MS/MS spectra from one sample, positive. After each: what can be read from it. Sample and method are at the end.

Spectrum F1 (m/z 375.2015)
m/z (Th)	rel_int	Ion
188.0708	999	C11H10NO2+
146.0601	411	C9H8NO+
143.1180	262	C7H15N2O+
159.0928	210
217.1378	145
144.0847	128
170.0604	101	C11H8NO+
189.0746	91
120.0815	89	C8H10N+
147.0655	66
263.1378	60
132.0827	58
185.0718	57	C11H9N2O+
205.0973	57	C11H13N2O2+
172.1131	55	C12H14N+
243.1285	50
167.0204	49	C5H3N4O3+
218.1357	47
162.0940	45
258.0862	41
Interpretation: Likely formula C19H26N4O4 ([M+H]+, ion C19H27N4O4+). (p = 0.94). Elutes at 203 s.
Possible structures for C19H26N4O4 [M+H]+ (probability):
CC(C)CC(NC(=O)CN)C(=O)NC(Cc1c[nH]c2ccccc12)C(=O)O: 0.07
CCC(C)C(NC(=O)CN)C(=O)NC(Cc1c[nH]c2ccccc12)C(=O)O: 0.04
not listed: 0.89

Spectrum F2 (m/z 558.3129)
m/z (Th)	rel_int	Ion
227.1030	999	C10H15N2O4+
340.1879	413
197.1294	390	C10H17N2O2+
199.1078	390	C9H15N2O3+
326.1723	383
558.3109	266	precursor
215.1387	255	C10H19N2O3+
459.2473	199
169.1333	145	C9H17N2O+
228.1063	131
233.1482	102
439.2592	98
411.2644	91
344.1819	87	C15H26N3O6+
341.1949	75
200.1051	70
308.1605	69	C15H22N3O4+
225.1213	64
460.2393	63	C19H34N5O8+ loss of C6H10O
440.2511	57	C20H34N5O6+
327.1714	49
441.2424	47
120.0663	46	C4H10NO3+
243.1306	41	C6H19N4O6+
147.0773	40	C5H11N2O3+
Interpretation: Likely formula C25H43N5O9 ([M+H]+, ion C25H44N5O9+). Likely class: Polypeptides. (p = 0.96). Elutes at 168 s.

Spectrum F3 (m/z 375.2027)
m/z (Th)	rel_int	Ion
188.0703	999	C11H10NO2+
146.0599	433	C9H8NO+
143.1175	184	C7H15N2O+
189.0736	130
144.0800	102	C10H10N+
159.0916	100	C10H11N2+
205.0979	88	C11H13N2O2+
197.1274	68
242.1500	56	C11H20N3O3+
170.0606	52	C11H8NO+
86.0959	45	C5H12N+
215.1384	45	C10H19N2O3+
Interpretation: Likely formula C19H26N4O4 ([M+H]+, ion C19H27N4O4+). (p = 0.96). Elutes at 179 s.
Possible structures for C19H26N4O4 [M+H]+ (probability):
CC(C)CC(NC(=O)CN)C(=O)NC(Cc1c[nH]c2ccccc12)C(=O)O: 0.07
CCC(C)C(NC(=O)CN)C(=O)NC(Cc1c[nH]c2ccccc12)C(=O)O: 0.04
not listed: 0.89

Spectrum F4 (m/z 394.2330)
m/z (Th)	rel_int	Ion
136.0758	999	C8H10NO+
120.0808	156	C8H10N+
235.1472	152	C18H19+
259.0813	122
91.0585	110
217.1004	109	C17H13+
185.1041	93
236.1467	85
254.1677	83
106.0515	77
237.1351	74
214.1301	71
180.0973	70	C5H14N3O4+
215.1356	67
190.1247	65
224.1127	64
250.1160	64
169.0805	63
279.9818	60
143.0837	57
166.0986	57
273.0983	55
131.0041	52
282.1419	51
269.1296	51
186.1332	50
167.0853	50	C13H11+
391.0717	50
Interpretation: The ion is C20H32N3O5+. (p = 0.92). Elutes at 185 s.
Possible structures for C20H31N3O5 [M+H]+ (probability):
Tyr-Val-Ile, CCC(C)C(NC(=O)C(NC(=O)C(N)Cc1ccc(O)cc1)C(C)C)C(=O)O: 0.08
Tyr-Val-Leu, CC(C)CC(NC(=O)C(NC(=O)C(N)Cc1ccc(O)cc1)C(C)C)C(=O)O: 0.07
Tyr-Leu-Val, CC(C)CC(NC(=O)C(N)Cc1ccc(O)cc1)C(=O)NC(C(=O)O)C(C)C: 0.04
Val-Tyr-Ile, CCC(C)C(NC(=O)C(Cc1ccc(O)cc1)NC(=O)C(N)C(C)C)C(=O)O: 0.03
not listed: 0.78

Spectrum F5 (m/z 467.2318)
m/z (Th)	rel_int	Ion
120.0808	999	C8H10N+
467.2288	361	precursor
147.1133	351	C6H15N2O2+
294.1819	274	C15H24N3O3+
130.0856	240	C6H12NO2+
129.1029	158	C6H13N2O+
146.0628	150	C6H12NOS+
104.0520	131	C4H10NS+
121.0834	88
159.0879	66	C5H11N4O2+
295.1852	63
277.1548	49	C15H21N2O3+
303.1172	46	C16H19N2O2S+
220.1560	45
Interpretation: Likely formula C22H34N4O5S ([M+H]+, ion C22H35N4O5S+). Likely class: Polypeptides. (p = 0.95). Elutes at 181 s.
Possible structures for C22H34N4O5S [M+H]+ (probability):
CSCCC(NC(C)=O)C(=O)NC(Cc1ccccc1)C(=O)NC(CCCCN)C(=O)O (in silico): 0.21
not listed: 0.79

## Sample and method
Species: Mus musculus
MS platform: impact
Study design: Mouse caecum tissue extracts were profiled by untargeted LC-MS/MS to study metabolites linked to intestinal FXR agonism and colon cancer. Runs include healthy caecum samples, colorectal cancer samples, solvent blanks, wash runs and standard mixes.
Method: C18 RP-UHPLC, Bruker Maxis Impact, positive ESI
Material: caecum tissue
Health: healthy
Extract: methanol-water (1:1)
Title: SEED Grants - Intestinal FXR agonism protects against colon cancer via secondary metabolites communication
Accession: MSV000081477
